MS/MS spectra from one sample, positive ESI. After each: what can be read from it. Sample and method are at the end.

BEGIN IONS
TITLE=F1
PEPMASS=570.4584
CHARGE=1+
85.1005 4 C6H13+
89.0596 21 C4H9O2+
127.1450 2
133.0865 21 C6H13O3+
134.0903 2
177.1118 10 C8H17O4+
183.2101 4 C13H27+
221.1396 3
265.1637 2 C12H25O6+
271.2649 2
315.2914 2
327.2055 2
371.2287 10 C16H35O9+
509.4041 3 C27H57O8+ (C2H7NO lost)
553.4314 47 C29H61O9+ (NH3 lost)
554.4335 15
555.4396 3
570.4578 100 C29H64NO9+ (precursor)
END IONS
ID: C29H64NO9+; most likely C29H60O9 as [M+NH4]+. No structure assigned. Likely class: Organooxygen compounds. Estimated probability 0.97. Retention 6.8 min.
Chance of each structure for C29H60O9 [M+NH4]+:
33% CCCCCCCCCCCCCOCCOCCOCCOCCOCCOCCOCCOCCO
7% CC(C)CCCCCCCCCCOCCOCCOCCOCCOCCOCCOCCOCCO
60% other

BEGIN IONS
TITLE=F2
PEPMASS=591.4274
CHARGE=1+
229.1577 3
393.3531 8
411.3625 100 C29H47O+
412.3651 31
429.3745 6
573.4162 3
588.4492 4
589.3705 5
589.4276 50
591.4285 13 C35H59O7+ (precursor)
END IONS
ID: C35H59O7+; most likely C35H58O7 as [M+H]+. No structure assigned. Estimated probability 0.93. Retention 7.1 min.
Chance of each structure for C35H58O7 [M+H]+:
47% CCC(CCC(C)C1CCC2C3C(=O)C=C4CC(OC5OC(CO)C(O)C(O)C5O)CCC4(C)C3CCC12C)C(C)C
53% other

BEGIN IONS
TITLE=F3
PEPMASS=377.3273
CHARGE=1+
85.1000 12
89.0597 65
90.0624 4
99.1157 9
107.0704 8 C4H11O3+
113.1306 9
127.1480 10 C9H19+
133.0863 54
151.0973 8 C6H15O4+
177.1118 16
195.1225 100 C8H19O5+
196.1226 9
377.3273 85 C21H45O5+ (precursor)
END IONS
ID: C21H45O5+; most likely C21H44O5 as [M+H]+. No structure assigned. Estimated probability 0.99. Retention 6.7 min.
Chance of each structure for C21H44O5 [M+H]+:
43% 2-[2-[2-(2-tridecoxyethoxy)ethoxy]ethoxy]ethanol, CCCCCCCCCCCCCOCCOCCOCCOCCO
5% 2-[2-[2-[2-(11-methyldodecoxy)ethoxy]ethoxy]ethoxy]ethanol, CC(C)CCCCCCCCCCOCCOCCOCCOCCO
52% other

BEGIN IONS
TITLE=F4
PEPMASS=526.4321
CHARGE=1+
85.1011 6 C6H13+
89.0592 24
127.1481 4 C9H19+
133.0863 30
177.1123 20
183.2108 4 C13H27+
221.1395 4
271.2632 5 C17H35O2+
315.2888 4
327.2015 21 C14H31O8+
328.2050 4
509.4048 100 C27H57O8+ (NH3 lost)
510.4099 31
511.4097 5
526.4327 99 C27H60NO8+ (precursor)
END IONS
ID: C27H60NO8+; most likely C27H56O8 as [M+NH4]+. No structure assigned. Estimated probability 0.92. Retention 6.7 min.
Chance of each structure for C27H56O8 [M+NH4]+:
23% CCCCCCCCCCCCCOCCOCCOCCOCCOCCOCCOCCO
16% CC(C)CCCCCCCCCCOCCOCCOCCOCCOCCOCCOCCO
61% other

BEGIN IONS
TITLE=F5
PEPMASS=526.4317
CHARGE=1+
85.1017 3
89.0595 19
133.0857 26
177.1123 12
183.2119 3
221.1359 4
271.2623 6 C17H35O2+
315.2878 5
327.2009 23 C14H31O8+
465.3784 3
509.4049 96 C27H57O8+ (NH3 lost)
510.4078 30
511.4128 5
526.4312 100 C27H60NO8+ (precursor)
END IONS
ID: C27H60NO8+; most likely C27H56O8 as [M+NH4]+. No structure assigned. Likely class: Organooxygen compounds. Estimated probability 0.92. Retention 6.8 min.
Chance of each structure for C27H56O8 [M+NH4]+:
23% CCCCCCCCCCCCCOCCOCCOCCOCCOCCOCCOCCO
16% CC(C)CCCCCCCCCCOCCOCCOCCOCCOCCOCCOCCO
61% other

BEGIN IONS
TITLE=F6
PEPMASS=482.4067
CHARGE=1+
89.0599 18
133.0856 23
177.1129 12
183.2099 4 C13H27+
271.2632 6
283.1765 27
284.1799 5
465.3794 100 C25H53O7+ (NH3 lost)
466.3820 27
467.3862 4
482.4060 39 C25H56NO7+ (precursor)
END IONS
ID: C25H56NO7+; most likely C25H52O7 as [M+NH4]+. No structure assigned. Estimated probability 0.90. Retention 6.8 min.
Chance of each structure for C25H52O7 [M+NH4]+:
33% CCCCCCCCCCCCCOCCOCCOCCOCCOCCOCCO
15% CC(C)CCCCCCCCCCOCCOCCOCCOCCOCCOCCO
52% other

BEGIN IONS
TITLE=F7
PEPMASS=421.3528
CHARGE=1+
85.1013 14 C6H13+
89.0600 67
99.1159 5 C7H15+
113.1330 9 C8H17+
117.0882 4
127.1502 4
133.0863 85
134.0896 4
151.0957 12 C6H15O4+
152.9942 5
177.1119 29
178.1140 8
180.9882 7
183.2109 14 C13H27+
195.1225 7 C8H19O5+
221.1369 7
239.1075 4
239.1483 100 C10H23O6+
240.1517 12
271.2645 12
315.2925 9
421.3524 91 C23H49O6+ (precursor)
END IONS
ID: C23H49O6+; most likely C23H48O6 as [M+H]+. No structure assigned. Likely class: Organooxygen compounds. Estimated probability 0.96. Retention 6.8 min.
Chance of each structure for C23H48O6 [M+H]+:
46% 2-[2-[2-[2-(2-tridecoxyethoxy)ethoxy]ethoxy]ethoxy]ethanol, CCCCCCCCCCCCCOCCOCCOCCOCCOCCO
4% CC(C)CC(C)CC(C)CC(C)COCCOCCOCCOCCOCCO
3% CC(C)CC(C)CCCC(C)CCOCCOCCOCCOCCOCCO
47% other

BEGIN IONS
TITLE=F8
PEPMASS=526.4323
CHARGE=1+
85.1013 4 C6H13+
89.0594 25
133.0865 26
177.1118 13
183.2117 4
221.1383 4
271.2621 6 C17H35O2+
315.2921 5
327.2011 25 C14H31O8+
328.2066 3
509.4050 93 C27H57O8+ (NH3 lost)
510.4093 29
511.4133 6
526.4323 100 C27H60NO8+ (precursor)
END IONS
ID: C27H60NO8+; most likely C27H56O8 as [M+NH4]+. No structure assigned. Estimated probability 0.92. Retention 6.8 min.
Chance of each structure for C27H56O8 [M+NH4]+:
23% CCCCCCCCCCCCCOCCOCCOCCOCCOCCOCCOCCO
16% CC(C)CCCCCCCCCCOCCOCCOCCOCCOCCOCCOCCO
61% other

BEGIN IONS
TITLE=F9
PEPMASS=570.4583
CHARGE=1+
85.1027 2
89.0596 17 C4H9O2+
133.0861 18 C6H13O3+
177.1126 9 C8H17O4+
183.2124 2
221.1383 3 C10H21O5+
265.1652 2
271.2649 4
315.2899 3
371.2275 8 C16H35O9+
372.2326 2
553.4312 51 C29H61O9+ (NH3 lost)
554.4340 14
555.4374 4
570.4580 100 C29H64NO9+ (precursor)
END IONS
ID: C29H64NO9+; most likely C29H60O9 as [M+NH4]+. No structure assigned. Estimated probability 0.97. Retention 6.7 min.
Chance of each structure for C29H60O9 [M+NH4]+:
33% CCCCCCCCCCCCCOCCOCCOCCOCCOCCOCCOCCOCCO
7% CC(C)CCCCCCCCCCOCCOCCOCCOCCOCCOCCOCCOCCO
60% other

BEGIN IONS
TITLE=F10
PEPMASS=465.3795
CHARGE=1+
85.1017 10 C6H13+
89.0600 94
99.1156 7
107.0667 6
113.1312 7
127.1474 5 C9H19+
133.0854 86
134.0897 6
141.1630 5 C10H21+
177.1133 44
178.1145 11
183.2117 13
195.1227 6 C8H19O5+
221.1370 6
227.2421 5
239.1501 4
271.2628 16 C17H35O2+
283.1748 100 C12H27O7+
284.1804 14
315.2940 5
421.3491 5
465.3794 85 C25H53O7+ (precursor)
END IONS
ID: C25H53O7+; most likely C25H52O7 as [M+H]+. No structure assigned. Estimated probability 0.99. Retention 6.8 min.
Chance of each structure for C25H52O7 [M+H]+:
34% CCCCCCCCCCCCCOCCOCCOCCOCCOCCOCCO
13% CC(C)CCCCCCCCCCOCCOCCOCCOCCOCCOCCO
53% other

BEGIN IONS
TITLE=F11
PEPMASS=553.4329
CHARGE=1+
85.1012 15 C6H13+
89.0592 64 C4H9O2+
91.0772 9
99.1157 11
117.0900 10 C6H13O2+
133.0858 77 C6H13O3+
134.0891 7
135.1020 5 C6H15O3+
177.1123 73 C8H17O4+
183.2102 17 C13H27+
184.2114 8
221.1397 9
227.2390 7
265.1634 14 C12H25O6+
271.2635 14 C17H35O2+
283.1759 7 C12H27O7+
309.1893 6 C14H29O7+
315.2870 15
327.2025 8
371.2294 51
372.2395 12
553.4294 100 C29H61O9+ (precursor)
END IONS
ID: C29H61O9+; most likely C29H60O9 as [M+H]+. No structure assigned. Estimated probability 0.95. Retention 6.8 min.
Chance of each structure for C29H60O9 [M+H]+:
36% CCCCCCCCCCCCCOCCOCCOCCOCCOCCOCCOCCOCCO
5% CC(C)CCCCCCCCCCOCCOCCOCCOCCOCCOCCOCCOCCO
59% other

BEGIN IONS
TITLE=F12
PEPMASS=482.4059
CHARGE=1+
85.1008 6 C6H13+
89.0602 26
133.0859 27
177.1123 13
183.2114 5 C13H27+
271.2617 4
283.1756 29 C12H27O7+
315.2896 5
465.3791 100 C25H53O7+ (NH3 lost)
466.3817 24
467.3831 4
482.4064 47 C25H56NO7+ (precursor)
END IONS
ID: C25H56NO7+; most likely C25H52O7 as [M+NH4]+. No structure assigned. Likely class: Organooxygen compounds. Estimated probability 0.90. Retention 6.7 min.
Chance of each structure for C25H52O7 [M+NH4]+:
33% CCCCCCCCCCCCCOCCOCCOCCOCCOCCOCCO
15% CC(C)CCCCCCCCCCOCCOCCOCCOCCOCCOCCO
52% other

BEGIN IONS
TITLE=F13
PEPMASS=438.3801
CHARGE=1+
89.0592 21
133.0868 17
177.1122 5
239.1484 33 C10H23O6+
421.3528 100 C23H49O6+ (NH3 lost)
422.3590 27
423.3571 4
438.3815 11 C23H52NO6+ (precursor)
END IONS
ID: C23H52NO6+; most likely C23H48O6 as [M+NH4]+. No structure assigned. Estimated probability 0.97. Retention 6.8 min.
Chance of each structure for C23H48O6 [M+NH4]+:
37% 2-[2-[2-[2-(2-tridecoxyethoxy)ethoxy]ethoxy]ethoxy]ethanol, CCCCCCCCCCCCCOCCOCCOCCOCCOCCO
3% CCCCCCCCCCC(C)COCCOCCOCCOCCOCCO (in silico)
60% other

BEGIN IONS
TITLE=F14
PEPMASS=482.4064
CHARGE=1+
85.1018 6 C6H13+
89.0600 27
133.0858 30
177.1133 10
183.2079 5
271.2619 5
283.1750 28 C12H27O7+
465.3794 100 C25H53O7+ (NH3 lost)
466.3832 24
467.3828 4
482.4075 38 C25H56NO7+ (precursor)
END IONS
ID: C25H56NO7+; most likely C25H52O7 as [M+NH4]+. No structure assigned. Estimated probability 0.90. Retention 6.8 min.
Chance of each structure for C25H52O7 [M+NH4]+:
33% CCCCCCCCCCCCCOCCOCCOCCOCCOCCOCCO
15% CC(C)CCCCCCCCCCOCCOCCOCCOCCOCCOCCO
52% other

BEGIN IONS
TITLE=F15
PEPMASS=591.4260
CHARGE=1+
411.3631 100 C29H47O+
412.3666 34
413.3688 5
429.3729 8 C29H49O2+
589.4351 5
591.4265 16 C35H59O7+ (precursor)
END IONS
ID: C35H59O7+; most likely C35H58O7 as [M+H]+. No structure assigned. Estimated probability 0.95. Retention 7.1 min.
Chance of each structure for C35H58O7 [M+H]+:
47% CCC(CCC(C)C1CCC2C3C(=O)C=C4CC(OC5OC(CO)C(O)C(O)C5O)CCC4(C)C3CCC12C)C(C)C
53% other

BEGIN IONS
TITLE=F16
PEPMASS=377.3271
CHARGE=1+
85.1006 11 C6H13+
89.0598 58
90.0626 3
99.1182 5
107.0702 4
113.1331 9 C8H17+
127.1492 4
133.0856 41
151.0978 6
177.1125 19
183.2093 5
195.1219 100 C8H19O5+
196.1263 9
271.2655 8
377.3272 80 C21H45O5+ (precursor)
END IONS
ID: C21H45O5+; most likely C21H44O5 as [M+H]+. No structure assigned. Estimated probability 0.99. Retention 6.7 min.
Chance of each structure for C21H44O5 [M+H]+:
43% 2-[2-[2-(2-tridecoxyethoxy)ethoxy]ethoxy]ethanol, CCCCCCCCCCCCCOCCOCCOCCOCCO
5% 2-[2-[2-[2-(11-methyldodecoxy)ethoxy]ethoxy]ethoxy]ethanol, CC(C)CCCCCCCCCCOCCOCCOCCOCCO
52% other

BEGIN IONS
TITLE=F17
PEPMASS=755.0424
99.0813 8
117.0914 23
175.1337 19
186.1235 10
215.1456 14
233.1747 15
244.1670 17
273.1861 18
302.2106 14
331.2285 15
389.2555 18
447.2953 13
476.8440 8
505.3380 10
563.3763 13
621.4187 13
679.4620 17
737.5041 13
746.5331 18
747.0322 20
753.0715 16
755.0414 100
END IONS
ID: No annotation. Retention 8.4 min.

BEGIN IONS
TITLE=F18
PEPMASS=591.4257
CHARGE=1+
411.3627 100 C29H47O+
412.3653 36
413.3689 4
429.3728 8 C29H49O2+
430.3772 3
589.4280 7
591.4261 11 C35H59O7+ (precursor)
END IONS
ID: C35H59O7+; most likely C35H58O7 as [M+H]+. No structure assigned. Estimated probability 0.95. Retention 7.1 min.
Chance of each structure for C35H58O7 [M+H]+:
47% CCC(CCC(C)C1CCC2C3C(=O)C=C4CC(OC5OC(CO)C(O)C(O)C5O)CCC4(C)C3CCC12C)C(C)C
53% other

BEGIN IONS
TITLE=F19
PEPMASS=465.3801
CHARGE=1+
85.1014 19 C6H13+
87.0453 6
89.0594 100
99.1157 9
107.0697 6 C4H11O3+
127.1500 5
133.0863 92
134.0908 8
177.1118 47
183.2089 13
195.1220 4 C8H19O5+
221.1329 5
227.2354 8
239.1447 4
271.2635 10 C17H35O2+
283.1762 90
284.1756 8
285.1872 4
315.2863 11
316.2994 4
421.3535 4 C23H49O6+ (C2H4O lost)
465.3791 93 C25H53O7+ (precursor)
END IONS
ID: C25H53O7+; most likely C25H52O7 as [M+H]+. No structure assigned. Estimated probability 0.99. Retention 6.8 min.
Chance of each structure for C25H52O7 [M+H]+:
34% CCCCCCCCCCCCCOCCOCCOCCOCCOCCOCCO
13% CC(C)CCCCCCCCCCOCCOCCOCCOCCOCCOCCO
53% other

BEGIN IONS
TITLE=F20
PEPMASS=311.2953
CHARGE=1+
81.0706 14 C6H9+
83.0854 26 C6H11+
95.0868 17
97.0643 10 C6H9O+
97.1008 21 C7H13+
109.1015 18 C8H13+
111.0801 14 C7H11O+
111.1172 18 C8H15+
121.1007 25 C9H13+
125.0953 13 C8H13O+
125.1324 14 C9H17+
135.1182 26
149.1334 16
163.1482 9 C12H19+
167.1450 9
177.1621 11
247.2422 72 C18H31+ (C2H8O2 lost)
248.2445 12
265.2524 94 C18H33O+ (C2H6O lost)
266.2557 15
270.2803 17
311.2947 100 C20H39O2+ (precursor)
END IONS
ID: The ion is C20H39O2+. Possibly formed in the source. Estimated probability 1.00. Retention 7.6 min.

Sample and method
Organism: Homo sapiens
Mass spectrometer: maXis
Material: feces
Dataset: Danone fermentation study
Tags: fecal, fermentation, fermented foods
